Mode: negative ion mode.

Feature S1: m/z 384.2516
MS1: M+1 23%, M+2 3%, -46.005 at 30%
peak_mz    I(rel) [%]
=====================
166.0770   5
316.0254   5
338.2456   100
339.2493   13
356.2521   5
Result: Ion formula C19H34N3O5-; adduct and structure open. Observed at 3.7 min. Energy setting: 30.

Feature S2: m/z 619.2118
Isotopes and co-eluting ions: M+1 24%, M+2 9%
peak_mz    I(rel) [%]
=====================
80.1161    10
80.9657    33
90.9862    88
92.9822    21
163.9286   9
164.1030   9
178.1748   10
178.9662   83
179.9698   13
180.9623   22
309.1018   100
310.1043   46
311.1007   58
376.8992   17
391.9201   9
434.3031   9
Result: Ion formula C24H43O14S2-; adduct and structure open. Class: Fatty Acyls. Another ion of the same compound would help confirm this. Observed at 3.8 min. Energy setting: 30.

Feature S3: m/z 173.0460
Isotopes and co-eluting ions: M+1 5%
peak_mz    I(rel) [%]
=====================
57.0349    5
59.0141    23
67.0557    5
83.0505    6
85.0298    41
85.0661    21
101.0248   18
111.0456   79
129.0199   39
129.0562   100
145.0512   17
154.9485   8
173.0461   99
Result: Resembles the [M-H]- spectrum of 3-Hydroxyglutaric acid (O=C(O)CC(O)CC(=O)O, m/z 147.0299); the precursor differs by +C2H2. That gives C7H10O5 ([M-H]-). The link is tentative. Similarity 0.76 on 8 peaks. Observed at 3.8 min. Energy setting: 30.

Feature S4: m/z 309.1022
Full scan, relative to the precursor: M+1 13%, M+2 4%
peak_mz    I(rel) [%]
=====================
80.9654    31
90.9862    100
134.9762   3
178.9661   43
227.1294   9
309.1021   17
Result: Ion formula C12H21O7S-; adduct and structure open. Class: Fatty Acyls. Observed at 3.8 min. Energy setting: 30.

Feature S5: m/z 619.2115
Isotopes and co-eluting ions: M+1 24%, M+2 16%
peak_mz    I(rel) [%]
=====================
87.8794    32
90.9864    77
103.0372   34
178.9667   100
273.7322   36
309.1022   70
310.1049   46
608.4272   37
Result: Ion formula C24H43O14S2-; adduct and structure open. Class: Fatty Acyls. Another ion of the same compound would help confirm this. Observed at 3.7 min. Energy setting: 30.

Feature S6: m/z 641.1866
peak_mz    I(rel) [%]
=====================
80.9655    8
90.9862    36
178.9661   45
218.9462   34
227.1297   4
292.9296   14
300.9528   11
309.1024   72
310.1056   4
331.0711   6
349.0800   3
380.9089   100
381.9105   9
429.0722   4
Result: Unknown. Observed at 3.7 min. Energy setting: 30.

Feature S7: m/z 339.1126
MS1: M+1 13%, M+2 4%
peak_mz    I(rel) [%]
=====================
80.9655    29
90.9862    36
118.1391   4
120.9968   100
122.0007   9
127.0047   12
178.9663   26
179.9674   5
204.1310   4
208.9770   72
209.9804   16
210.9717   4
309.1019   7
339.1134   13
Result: The ion is best explained as C13H23O8S-. Observed at 3.7 min. Energy setting: 30.

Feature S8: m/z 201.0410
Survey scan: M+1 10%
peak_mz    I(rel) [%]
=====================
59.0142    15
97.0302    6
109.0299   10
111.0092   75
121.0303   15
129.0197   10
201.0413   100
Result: Ion formula C8H9O6-; adduct and structure open. Observed at 3.7 min. Energy setting: 30.

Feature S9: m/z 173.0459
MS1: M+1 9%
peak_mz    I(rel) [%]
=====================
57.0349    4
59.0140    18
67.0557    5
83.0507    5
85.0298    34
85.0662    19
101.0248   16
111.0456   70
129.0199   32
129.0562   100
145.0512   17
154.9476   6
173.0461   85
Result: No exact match. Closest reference: 3-Hydroxyglutaric acid, O=C(O)CC(O)CC(=O)O ([M-H]- 147.0299), shifted by +26.0157 (+C2H2). Likely C7H10O5, observed as [M-H]-. The link is tentative. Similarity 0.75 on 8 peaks. Observed at 3.7 min. Energy setting: 30.

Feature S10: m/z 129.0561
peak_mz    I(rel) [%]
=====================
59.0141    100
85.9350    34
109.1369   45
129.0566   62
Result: Ion formula C6H9O3-; adduct and structure open. Observed at 3.7 min. Energy setting: 30.

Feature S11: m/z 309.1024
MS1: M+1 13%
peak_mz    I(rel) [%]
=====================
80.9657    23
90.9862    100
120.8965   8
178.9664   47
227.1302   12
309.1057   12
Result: Likely formula C12H22O7S ([M-H]-, ion C12H21O7S-). Class: Fatty Acyls. Observed at 3.7 min. Energy setting: 30.
Structure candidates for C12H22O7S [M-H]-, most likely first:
- 4-(2-ethylhexoxy)-4-oxo-2-sulfobutanoic acid, CCCCC(CC)COC(=O)CC(C(=O)O)S(=O)(=O)O, p=0.16
- 4-(2-ethylhexoxy)-4-oxo-3-sulfobutanoic acid, CCCCC(CC)COC(=O)C(CC(=O)O)S(=O)(=O)O, p=0.12
- 4-octoxy-4-oxo-3-sulfobutanoic acid, CCCCCCCCOC(=O)C(CC(=O)O)S(=O)(=O)O, p=0.08
- 4-octan-2-yloxy-4-oxo-3-sulfobutanoic acid, CCCCCCC(C)OC(=O)C(CC(=O)O)S(=O)(=O)O, p=0.05
- other, p=0.59

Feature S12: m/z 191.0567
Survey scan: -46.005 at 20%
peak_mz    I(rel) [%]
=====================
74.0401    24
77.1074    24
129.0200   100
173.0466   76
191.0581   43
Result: Ion formula C7H11O6-; adduct and structure open. Observed at 3.7 min. Energy setting: 30.

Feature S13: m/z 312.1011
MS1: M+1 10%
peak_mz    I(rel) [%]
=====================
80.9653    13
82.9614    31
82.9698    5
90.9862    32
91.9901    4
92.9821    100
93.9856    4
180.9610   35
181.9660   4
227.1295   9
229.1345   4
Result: Unknown. Observed at 3.8 min. Energy setting: 30.

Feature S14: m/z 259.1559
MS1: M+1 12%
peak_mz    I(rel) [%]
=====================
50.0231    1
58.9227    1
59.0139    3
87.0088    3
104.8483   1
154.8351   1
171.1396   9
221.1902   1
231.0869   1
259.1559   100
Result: Ion formula C13H23O5-; adduct and structure open. Observed at 3.8 min. Energy setting: 30.

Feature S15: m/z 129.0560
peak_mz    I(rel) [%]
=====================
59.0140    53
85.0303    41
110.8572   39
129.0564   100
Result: Ion formula C6H9O3-; adduct and structure open. Observed at 3.8 min. Energy setting: 30.

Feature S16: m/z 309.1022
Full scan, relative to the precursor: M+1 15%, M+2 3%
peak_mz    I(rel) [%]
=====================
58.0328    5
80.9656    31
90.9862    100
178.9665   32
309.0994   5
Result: Likely formula C12H22O7S ([M-H]-, ion C12H21O7S-). Class: Fatty Acyls. Observed at 3.7 min. Energy setting: 30.
Structure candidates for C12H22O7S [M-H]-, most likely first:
- 4-(2-ethylhexoxy)-4-oxo-2-sulfobutanoic acid, CCCCC(CC)COC(=O)CC(C(=O)O)S(=O)(=O)O, p=0.16
- 4-(2-ethylhexoxy)-4-oxo-3-sulfobutanoic acid, CCCCC(CC)COC(=O)C(CC(=O)O)S(=O)(=O)O, p=0.12
- 4-octoxy-4-oxo-3-sulfobutanoic acid, CCCCCCCCOC(=O)C(CC(=O)O)S(=O)(=O)O, p=0.08
- 4-octan-2-yloxy-4-oxo-3-sulfobutanoic acid, CCCCCCC(C)OC(=O)C(CC(=O)O)S(=O)(=O)O, p=0.05
- other, p=0.59

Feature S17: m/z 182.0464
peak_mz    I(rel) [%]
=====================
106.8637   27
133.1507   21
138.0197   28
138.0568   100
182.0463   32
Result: Likely formula C8H9NO4 ([M-H]-, ion C8H8NO4-). Observed at 3.6 min. Energy setting: 30.
Structure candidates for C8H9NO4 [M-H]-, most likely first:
- Dihydroxyphenylglycine, NC(C(=O)O)c1cc(O)cc(O)c1, p=0.30
- other, p=0.70

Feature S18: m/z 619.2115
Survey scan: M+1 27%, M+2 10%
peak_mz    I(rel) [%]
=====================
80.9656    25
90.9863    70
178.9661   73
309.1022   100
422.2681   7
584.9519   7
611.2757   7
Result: Ion formula C24H43O14S2-; adduct and structure open. Class: Fatty Acyls. Another ion of the same compound would help confirm this. Observed at 3.7 min. Energy setting: 30.

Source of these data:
Instrument: Thermo Orbitrap Exploris 120
Strain: isolate FR1
Treatment: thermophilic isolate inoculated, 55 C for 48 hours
Group: thermophile
Material: sterilized milk culture
Method: negative ion mode
Run details: chromatography: Reversed phase; ACQUITY UPLC HSS T3 (150 x 2.1mm,1.8um)
Data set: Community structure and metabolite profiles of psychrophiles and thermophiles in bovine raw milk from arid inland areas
